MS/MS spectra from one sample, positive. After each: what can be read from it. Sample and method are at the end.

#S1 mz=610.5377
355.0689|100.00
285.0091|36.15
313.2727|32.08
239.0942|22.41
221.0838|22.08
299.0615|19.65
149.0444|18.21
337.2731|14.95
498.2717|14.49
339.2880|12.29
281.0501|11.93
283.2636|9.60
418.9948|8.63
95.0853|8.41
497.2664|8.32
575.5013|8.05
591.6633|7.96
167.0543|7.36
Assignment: The ion is best explained as C37H72NO5+. Eluted at 60.5 min.
Annotated peaks: 575.5013: C37H67O4+ loss of H2O + NH3; 339.2880: C21H39O3+; 337.2731: C21H37O3+; 313.2727: C19H37O3+; 283.2636: C18H35O2+; 149.0444: C5H9O5+; 95.0853: C7H11+

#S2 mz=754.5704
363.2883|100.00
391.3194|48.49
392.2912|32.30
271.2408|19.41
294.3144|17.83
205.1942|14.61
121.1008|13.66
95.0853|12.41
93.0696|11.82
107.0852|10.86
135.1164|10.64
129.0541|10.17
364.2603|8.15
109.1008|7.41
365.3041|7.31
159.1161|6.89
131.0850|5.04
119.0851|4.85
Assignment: Ion formula C43H81NO7P+; adduct and structure open. Eluted at 61.4 min.
Annotated peaks: 392.2912: C20H43NO4P+; 391.3194: C25H43O3+; 365.3041: C23H41O3+; 364.2603: C18H39NO4P+; 363.2883: C23H39O3+; 294.3144: C20H40N+; 271.2408: C20H31+; 205.1942: C15H25+; 159.1161: C12H15+; 135.1164: C10H15+; 131.0850: C10H11+; 129.0541: C6H9O3+; 121.1008: C9H13+; 119.0851: C9H11+; 109.1008: C8H13+; 107.0852: C8H11+; 95.0853: C7H11+; 93.0696: C7H9+

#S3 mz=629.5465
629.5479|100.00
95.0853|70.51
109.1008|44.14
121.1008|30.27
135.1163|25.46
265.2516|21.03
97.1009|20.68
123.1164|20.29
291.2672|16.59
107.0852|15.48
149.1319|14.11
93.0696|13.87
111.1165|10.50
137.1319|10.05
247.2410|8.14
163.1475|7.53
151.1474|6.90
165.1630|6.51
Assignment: Best ion formula, uncertain: C41H73O4+. Eluted at 57.9 min.
Annotated peaks: 629.5479: C41H73O4+ (precursor); 291.2672: C20H35O+; 265.2516: C18H33O+; 247.2410: C18H31+; 165.1630: C12H21+; 163.1475: C12H19+; 151.1474: C11H19+; 149.1319: C11H17+; 137.1319: C10H17+; 135.1163: C10H15+; 123.1164: C9H15+; 121.1008: C9H13+; 111.1165: C8H15+; 109.1008: C8H13+; 107.0852: C8H11+; 97.1009: C7H13+; 95.0853: C7H11+; 93.0696: C7H9+

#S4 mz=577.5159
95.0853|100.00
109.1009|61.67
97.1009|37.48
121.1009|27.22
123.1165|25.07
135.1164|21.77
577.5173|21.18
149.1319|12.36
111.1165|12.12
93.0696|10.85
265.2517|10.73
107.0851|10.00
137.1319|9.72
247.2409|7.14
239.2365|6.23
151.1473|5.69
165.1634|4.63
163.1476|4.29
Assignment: Ion formula C37H69O4+; adduct and structure open. Class: Glycerolipids. Eluted at 56.9 min.
Annotated peaks: 577.5173: C37H69O4+ (precursor); 265.2517: C18H33O+; 247.2409: C18H31+; 239.2365: C16H31O+; 165.1634: C12H21+; 163.1476: C12H19+; 151.1473: C11H19+; 149.1319: C11H17+; 137.1319: C10H17+; 135.1164: C10H15+; 123.1165: C9H15+; 121.1009: C9H13+; 111.1165: C8H15+; 109.1009: C8H13+; 107.0851: C8H11+; 97.1009: C7H13+; 95.0853: C7H11+; 93.0696: C7H9+

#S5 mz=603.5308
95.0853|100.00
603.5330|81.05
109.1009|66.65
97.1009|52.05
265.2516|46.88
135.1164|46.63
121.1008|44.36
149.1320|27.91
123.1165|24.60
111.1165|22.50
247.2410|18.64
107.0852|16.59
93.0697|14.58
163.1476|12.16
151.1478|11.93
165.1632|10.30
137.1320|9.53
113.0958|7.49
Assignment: Ion C39H71O4+, likely [M+H-H2O]+ of C39H72O5; structure open. Eluted at 57.2 min.
Annotated peaks: 603.5330: C39H71O4+ (precursor); 265.2516: C18H33O+; 247.2410: C18H31+; 165.1632: C12H21+; 163.1476: C12H19+; 151.1478: C11H19+; 149.1320: C11H17+; 137.1320: C10H17+; 135.1164: C10H15+; 123.1165: C9H15+; 121.1008: C9H13+; 113.0958: C7H13O+; 111.1165: C8H15+; 109.1009: C8H13+; 107.0852: C8H11+; 97.1009: C7H13+; 95.0853: C7H11+; 93.0697: C7H9+

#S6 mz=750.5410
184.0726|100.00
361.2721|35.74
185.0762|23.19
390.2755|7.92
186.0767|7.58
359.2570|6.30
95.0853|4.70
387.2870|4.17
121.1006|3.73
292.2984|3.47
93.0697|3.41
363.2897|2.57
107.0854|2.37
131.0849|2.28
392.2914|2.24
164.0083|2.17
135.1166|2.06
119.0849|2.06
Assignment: Ion formula C43H77NO7P+; adduct and structure open. Eluted at 57.7 min.
Annotated peaks: 390.2755: C20H41NO4P+; 387.2870: C25H39O3+; 361.2721: C23H37O3+; 359.2570: C23H35O3+; 184.0726: C5H15NO4P+; 95.0853: C7H11+

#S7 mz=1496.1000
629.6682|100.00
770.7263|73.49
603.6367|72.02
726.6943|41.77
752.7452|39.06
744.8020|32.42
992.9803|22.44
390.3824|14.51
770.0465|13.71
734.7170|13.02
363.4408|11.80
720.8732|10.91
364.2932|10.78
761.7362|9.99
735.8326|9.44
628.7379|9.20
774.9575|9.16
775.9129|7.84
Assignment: Unknown. Eluted at 57.9 min.

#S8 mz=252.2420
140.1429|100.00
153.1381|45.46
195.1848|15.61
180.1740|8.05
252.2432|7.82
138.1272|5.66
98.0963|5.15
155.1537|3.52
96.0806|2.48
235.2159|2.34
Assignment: Ion C15H30N3+, likely [M+H]+ of C15H29N3; structure open. Eluted at 61.0 min.
Annotated peaks: 252.2432: C15H30N3+ (precursor); 195.1848: C12H23N2+ loss of C3H7N; 180.1740: C12H22N+ loss of C3H8N2; 153.1381: C9H17N2+ loss of C6H13N; 140.1429: C9H18N+ loss of C6H12N2; 138.1272: C9H16N+ loss of C6H14N2; 98.0963: C6H12N+ loss of C9H18N2

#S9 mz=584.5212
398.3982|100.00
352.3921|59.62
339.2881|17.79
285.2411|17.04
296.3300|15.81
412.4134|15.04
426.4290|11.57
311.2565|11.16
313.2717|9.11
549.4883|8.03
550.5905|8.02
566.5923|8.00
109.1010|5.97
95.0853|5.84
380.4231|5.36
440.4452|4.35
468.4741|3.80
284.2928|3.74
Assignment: Ion formula C35H70NO5+; adduct and structure open. Eluted at 59.5 min.
Annotated peaks: 549.4883: C35H65O4+ loss of H2O + NH3; 440.4452: C28H58NO2+ loss of C7H12O3; 426.4290: C27H56NO2+ loss of C8H14O3; 412.4134: C26H54NO2+ loss of C9H16O3; 398.3982: C25H52NO2+ loss of C10H18O3; 380.4231: C26H54N+; 352.3921: C24H50N+; 339.2881: C21H39O3+; 313.2717: C19H37O3+; 311.2565: C19H35O3+; 296.3300: C20H42N+; 285.2411: C17H33O3+; 109.1010: C8H13+; 95.0853: C7H11+

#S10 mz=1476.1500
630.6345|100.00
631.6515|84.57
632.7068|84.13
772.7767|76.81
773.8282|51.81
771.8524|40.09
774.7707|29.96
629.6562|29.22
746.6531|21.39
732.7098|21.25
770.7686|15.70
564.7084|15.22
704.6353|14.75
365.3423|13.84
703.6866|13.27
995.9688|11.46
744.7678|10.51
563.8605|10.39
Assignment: Not annotated. Eluted at 58.8 min.

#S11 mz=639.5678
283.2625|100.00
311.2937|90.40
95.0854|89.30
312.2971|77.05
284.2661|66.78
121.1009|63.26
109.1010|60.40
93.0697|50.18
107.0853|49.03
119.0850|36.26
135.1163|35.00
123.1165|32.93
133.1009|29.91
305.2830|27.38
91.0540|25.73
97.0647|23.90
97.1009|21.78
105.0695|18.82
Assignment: Best formula C43H74O3 as [M+H]+; not identified further. Eluted at 60.8 min.
Annotated peaks: 311.2937: C20H39O2+; 305.2830: C21H37O+; 283.2625: C18H35O2+; 135.1163: C10H15+; 133.1009: C10H13+; 123.1165: C9H15+; 121.1009: C9H13+; 119.0850: C9H11+; 109.1010: C8H13+; 107.0853: C8H11+; 105.0695: C8H9+; 97.1009: C7H13+; 97.0647: C6H9O+; 95.0854: C7H11+; 93.0697: C7H9+; 91.0540: C7H7+

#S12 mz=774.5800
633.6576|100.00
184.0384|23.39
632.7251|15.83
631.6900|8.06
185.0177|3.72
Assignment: No confident match or formula. Eluted at 60.1 min.

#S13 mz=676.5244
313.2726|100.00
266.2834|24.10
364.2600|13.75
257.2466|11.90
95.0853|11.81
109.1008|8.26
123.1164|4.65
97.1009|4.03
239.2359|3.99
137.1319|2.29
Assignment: Ion C37H75NO7P+, likely [M+H]+ of C37H74NO7P; structure open. Class: Glycerophospholipids. Eluted at 58.2 min.
Annotated peaks: 364.2600: C18H39NO4P+; 313.2726: C19H37O3+; 266.2834: C18H36N+; 257.2466: C16H33O2+; 123.1164: C9H15+; 109.1008: C8H13+; 97.1009: C7H13+; 95.0853: C7H11+

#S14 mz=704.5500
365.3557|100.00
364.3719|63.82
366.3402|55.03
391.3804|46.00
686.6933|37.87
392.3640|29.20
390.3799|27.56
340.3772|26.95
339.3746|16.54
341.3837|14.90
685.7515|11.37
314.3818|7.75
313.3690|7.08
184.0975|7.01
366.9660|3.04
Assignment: No confident match or formula. Eluted at 58.5 min.

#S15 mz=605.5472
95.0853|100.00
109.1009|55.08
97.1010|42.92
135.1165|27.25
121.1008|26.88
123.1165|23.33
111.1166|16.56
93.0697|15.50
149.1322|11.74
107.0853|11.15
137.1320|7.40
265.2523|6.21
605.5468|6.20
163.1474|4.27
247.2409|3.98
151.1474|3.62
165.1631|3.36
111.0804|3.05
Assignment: Ion C39H73O4+, likely [M+H-H2O]+ of C39H74O5; structure open. Eluted at 59.6 min.
Annotated peaks: 605.5468: C39H73O4+ (precursor); 265.2523: C18H33O+; 163.1474: C12H19+; 149.1322: C11H17+; 137.1320: C10H17+; 135.1165: C10H15+; 123.1165: C9H15+; 121.1008: C9H13+; 111.1166: C8H15+; 109.1009: C8H13+; 107.0853: C8H11+; 97.1010: C7H13+; 95.0853: C7H11+; 93.0697: C7H9+

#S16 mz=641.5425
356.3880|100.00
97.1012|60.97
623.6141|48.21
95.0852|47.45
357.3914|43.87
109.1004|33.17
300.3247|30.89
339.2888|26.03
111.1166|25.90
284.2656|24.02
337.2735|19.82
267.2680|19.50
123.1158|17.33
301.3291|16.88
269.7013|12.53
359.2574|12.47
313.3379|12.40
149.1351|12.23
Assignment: Ion formula C37H73N2O6+; adduct and structure open. This ion alone may not settle the call. Eluted at 60.9 min.
Annotated peaks: 356.3880: C23H50NO+; 339.2888: C21H39O3+; 337.2735: C21H37O3+; 300.3247: C19H42NO+; 267.2680: C18H35O+; 123.1158: C9H15+; 111.1166: C8H15+; 109.1004: C8H13+; 97.1012: C7H13+; 95.0852: C7H11+

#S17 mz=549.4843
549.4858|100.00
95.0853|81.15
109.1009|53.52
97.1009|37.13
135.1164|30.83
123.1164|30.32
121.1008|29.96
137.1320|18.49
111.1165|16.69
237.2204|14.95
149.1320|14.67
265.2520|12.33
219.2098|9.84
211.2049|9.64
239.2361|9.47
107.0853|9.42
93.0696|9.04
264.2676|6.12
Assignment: Ion C35H65O4+, likely [M+H-H2O]+ of C35H66O5; structure open. Class: Glycerolipids. Eluted at 59.6 min.
Annotated peaks: 549.4858: C35H65O4+ (precursor); 265.2520: C18H33O+; 239.2361: C16H31O+; 237.2204: C16H29O+; 219.2098: C16H27+; 211.2049: C14H27O+; 149.1320: C11H17+; 137.1320: C10H17+; 135.1164: C10H15+; 123.1164: C9H15+; 121.1008: C9H13+; 111.1165: C8H15+; 109.1009: C8H13+; 107.0853: C8H11+; 97.1009: C7H13+; 95.0853: C7H11+; 93.0696: C7H9+

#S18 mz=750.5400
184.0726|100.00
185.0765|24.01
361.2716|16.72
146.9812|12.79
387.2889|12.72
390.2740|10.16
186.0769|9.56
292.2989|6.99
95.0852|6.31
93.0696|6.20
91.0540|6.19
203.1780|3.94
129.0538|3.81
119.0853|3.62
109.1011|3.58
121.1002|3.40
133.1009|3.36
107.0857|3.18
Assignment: Ion formula C43H77NO7P+; adduct and structure open. Class: Glycerophospholipids. Eluted at 56.6 min.
Annotated peaks: 390.2740: C20H41NO4P+; 387.2889: C25H39O3+; 361.2716: C23H37O3+; 292.2989: C20H38N+; 184.0726: C5H15NO4P+; 95.0852: C7H11+; 93.0696: C7H9+; 91.0540: C7H7+

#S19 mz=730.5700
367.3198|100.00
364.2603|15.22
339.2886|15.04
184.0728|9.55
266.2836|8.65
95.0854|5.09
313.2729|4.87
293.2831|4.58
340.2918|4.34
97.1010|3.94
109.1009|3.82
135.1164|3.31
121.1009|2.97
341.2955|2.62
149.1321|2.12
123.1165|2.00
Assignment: Ion formula C41H81NO7P+; adduct and structure open. Eluted at 61.1 min.
Annotated peaks: 367.3198: C23H43O3+; 364.2603: C18H39NO4P+; 339.2886: C21H39O3+; 313.2729: C19H37O3+; 293.2831: C20H37O+; 266.2836: C18H36N+; 184.0728: C5H15NO4P+; 95.0854: C7H11+

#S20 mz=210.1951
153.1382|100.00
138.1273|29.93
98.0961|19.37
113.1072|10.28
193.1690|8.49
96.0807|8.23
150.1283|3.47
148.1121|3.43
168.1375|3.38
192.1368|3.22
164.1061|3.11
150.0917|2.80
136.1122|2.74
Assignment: Ion C12H24N3+, likely [M+H]+ of C12H23N3; structure open. Eluted at 58.3 min.
Annotated peaks: 193.1690: C12H21N2+ loss of NH3; 153.1382: C9H17N2+ loss of C3H7N; 138.1273: C9H16N+ loss of C3H8N2; 113.1072: C6H13N2+ loss of C6H11N; 98.0961: C6H12N+ loss of C6H12N2; 96.0807: C6H10N+ loss of C6H14N2

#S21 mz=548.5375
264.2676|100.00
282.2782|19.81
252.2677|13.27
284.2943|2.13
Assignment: Level 3: Cer 18:1;O2/18:0 | C36H71NO3 | [M+H-H2O]+. Eluted at 59.9 min.
Annotated peaks: 282.2782: C18H36NO+; 264.2676: C18H34N+; 252.2677: C17H34N+

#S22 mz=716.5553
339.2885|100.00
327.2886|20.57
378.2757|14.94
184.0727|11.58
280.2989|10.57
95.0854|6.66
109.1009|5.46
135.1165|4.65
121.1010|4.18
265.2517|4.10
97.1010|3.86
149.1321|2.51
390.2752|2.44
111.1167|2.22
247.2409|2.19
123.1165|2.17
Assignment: Ion formula C40H79NO7P+; adduct and structure open. Eluted at 59.5 min.
Annotated peaks: 378.2757: C19H41NO4P+; 339.2885: C21H39O3+; 327.2886: C20H39O3+; 280.2989: C19H38N+; 265.2517: C18H33O+; 184.0727: C5H15NO4P+; 135.1165: C10H15+; 121.1010: C9H13+; 109.1009: C8H13+; 95.0854: C7H11+

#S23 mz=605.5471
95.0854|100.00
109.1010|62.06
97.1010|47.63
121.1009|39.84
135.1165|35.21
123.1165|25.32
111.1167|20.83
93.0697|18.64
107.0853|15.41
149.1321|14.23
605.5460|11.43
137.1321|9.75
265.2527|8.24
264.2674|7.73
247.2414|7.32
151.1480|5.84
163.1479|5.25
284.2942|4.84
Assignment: Ion C39H73O4+, likely [M+H-H2O]+ of C39H74O5; structure open. Eluted at 60.7 min.
Annotated peaks: 605.5460: C39H73O4+ (precursor); 265.2527: C18H33O+; 247.2414: C18H31+; 163.1479: C12H19+; 151.1480: C11H19+; 149.1321: C11H17+; 137.1321: C10H17+; 135.1165: C10H15+; 123.1165: C9H15+; 121.1009: C9H13+; 111.1167: C8H15+; 109.1010: C8H13+; 107.0853: C8H11+; 97.1010: C7H13+; 95.0854: C7H11+; 93.0697: C7H9+

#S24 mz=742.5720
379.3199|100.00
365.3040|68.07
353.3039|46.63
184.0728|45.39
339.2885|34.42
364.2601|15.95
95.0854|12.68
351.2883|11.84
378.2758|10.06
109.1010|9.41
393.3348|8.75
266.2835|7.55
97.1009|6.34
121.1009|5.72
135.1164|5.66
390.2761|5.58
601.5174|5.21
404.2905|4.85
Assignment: Ion C42H81NO7P+, likely [M+H]+ of C42H80NO7P; structure open. Eluted at 60.8 min.
Annotated peaks: 601.5174: C39H69O4+ loss of C3H12NO3P; 404.2905: C21H43NO4P+; 393.3348: C25H45O3+; 379.3199: C24H43O3+; 378.2758: C19H41NO4P+; 365.3040: C23H41O3+; 364.2601: C18H39NO4P+; 353.3039: C22H41O3+; 351.2883: C22H39O3+; 339.2885: C21H39O3+; 266.2835: C18H36N+; 184.0728: C5H15NO4P+; 135.1164: C10H15+; 121.1009: C9H13+; 109.1010: C8H13+; 97.1009: C7H13+; 95.0854: C7H11+

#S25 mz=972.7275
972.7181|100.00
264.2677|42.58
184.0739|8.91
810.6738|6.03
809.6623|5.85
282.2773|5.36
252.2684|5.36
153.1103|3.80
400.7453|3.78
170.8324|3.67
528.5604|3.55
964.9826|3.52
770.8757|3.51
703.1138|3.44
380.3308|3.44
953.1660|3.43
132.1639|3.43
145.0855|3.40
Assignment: Lipid Hex2Cer 42:2;O2 (C54H101NO13, [M+H]+); chains and positions are not fixed. Eluted at 61.0 min.
Annotated peaks: 810.6738: C52H90O6+•; 809.6623: C52H89O6+ loss of C2H13NO7; 380.3308: C27H42N+; 282.2773: C18H36NO+; 264.2677: C18H34N+; 252.2684: C17H34N+; 145.0855: C7H13O3+

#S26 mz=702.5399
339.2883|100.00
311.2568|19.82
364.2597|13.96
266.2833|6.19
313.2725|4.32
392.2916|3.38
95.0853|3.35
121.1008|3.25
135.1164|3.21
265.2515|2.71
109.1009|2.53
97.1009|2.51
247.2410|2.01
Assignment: Ion C39H77NO7P+, likely [M+H]+ of C39H76NO7P; structure open. Eluted at 59.4 min.
Annotated peaks: 364.2597: C18H39NO4P+; 339.2883: C21H39O3+; 313.2725: C19H37O3+; 311.2568: C19H35O3+; 266.2833: C18H36N+

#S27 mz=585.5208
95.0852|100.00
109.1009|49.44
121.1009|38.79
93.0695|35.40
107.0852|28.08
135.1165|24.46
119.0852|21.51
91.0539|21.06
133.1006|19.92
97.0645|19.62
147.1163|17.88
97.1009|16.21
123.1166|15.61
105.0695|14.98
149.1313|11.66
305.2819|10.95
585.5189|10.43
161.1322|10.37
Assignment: Ion formula C39H69O3+; adduct and structure open. This ion alone may not settle the call. Eluted at 57.2 min.
Annotated peaks: 585.5189: C39H69O3+ (precursor); 305.2819: C21H37O+; 161.1322: C12H17+; 149.1313: C11H17+; 147.1163: C11H15+; 135.1165: C10H15+; 133.1006: C10H13+; 123.1166: C9H15+; 121.1009: C9H13+; 119.0852: C9H11+; 109.1009: C8H13+; 107.0852: C8H11+; 105.0695: C8H9+; 97.1009: C7H13+; 97.0645: C6H9O+; 95.0852: C7H11+; 93.0695: C7H9+; 91.0539: C7H7+

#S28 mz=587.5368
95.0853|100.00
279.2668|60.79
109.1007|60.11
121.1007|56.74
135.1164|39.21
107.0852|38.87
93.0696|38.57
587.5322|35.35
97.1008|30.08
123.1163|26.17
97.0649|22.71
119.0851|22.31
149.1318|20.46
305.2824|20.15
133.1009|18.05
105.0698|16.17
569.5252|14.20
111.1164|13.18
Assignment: Best ion formula, uncertain: C39H71O3+. Eluted at 59.3 min.
Annotated peaks: 587.5322: C39H71O3+ (precursor); 569.5252: C39H69O2+ loss of H2O; 305.2824: C21H37O+; 279.2668: C19H35O+; 149.1318: C11H17+; 135.1164: C10H15+; 133.1009: C10H13+; 123.1163: C9H15+; 121.1007: C9H13+; 119.0851: C9H11+; 111.1164: C8H15+; 109.1007: C8H13+; 107.0852: C8H11+; 105.0698: C8H9+; 97.1008: C7H13+; 97.0649: C6H9O+; 95.0853: C7H11+; 93.0696: C7H9+

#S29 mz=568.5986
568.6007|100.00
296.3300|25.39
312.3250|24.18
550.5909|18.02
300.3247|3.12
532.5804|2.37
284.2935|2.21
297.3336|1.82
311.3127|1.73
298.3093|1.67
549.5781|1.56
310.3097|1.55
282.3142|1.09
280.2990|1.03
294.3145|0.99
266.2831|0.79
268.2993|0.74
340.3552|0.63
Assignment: Ion C37H78NO2+, likely [M+H]+ of C37H77NO2; structure open. Eluted at 57.9 min.
Possible structures for C37H77NO2 [M+H]+ (probability): 0.41 1-[2-hydroxyoctadecyl(methyl)amino]octadecan-2-ol, CCCCCCCCCCCCCCCCC(O)CN(C)CC(O)CCCCCCCCCCCCCCCC; 0.06 CCCCCCCCCCCCCCCCCC[N+](C)([O-])CC(O)CCCCCCCCCCCCCCCC (in silico); 0.53 other
Annotated peaks: 568.6007: C37H78NO2+ (precursor); 550.5909: C37H76NO+ loss of H2O; 532.5804: C37H74N+ loss of 2 H2O; 312.3250: C20H42NO+; 310.3097: C20H40NO+; 300.3247: C19H42NO+; 298.3093: C19H40NO+; 296.3300: C20H42N+; 284.2935: C18H38NO+; 282.3142: C19H40N+; 280.2990: C19H38N+

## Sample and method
Source: Homo sapiens
MS platform: LTQ Orbitrap Velos
Material: primary human airway epithelial cells
Treatment: icMERS-CoV infection
Method: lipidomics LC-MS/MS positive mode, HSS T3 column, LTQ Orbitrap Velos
Time: 24 h
Data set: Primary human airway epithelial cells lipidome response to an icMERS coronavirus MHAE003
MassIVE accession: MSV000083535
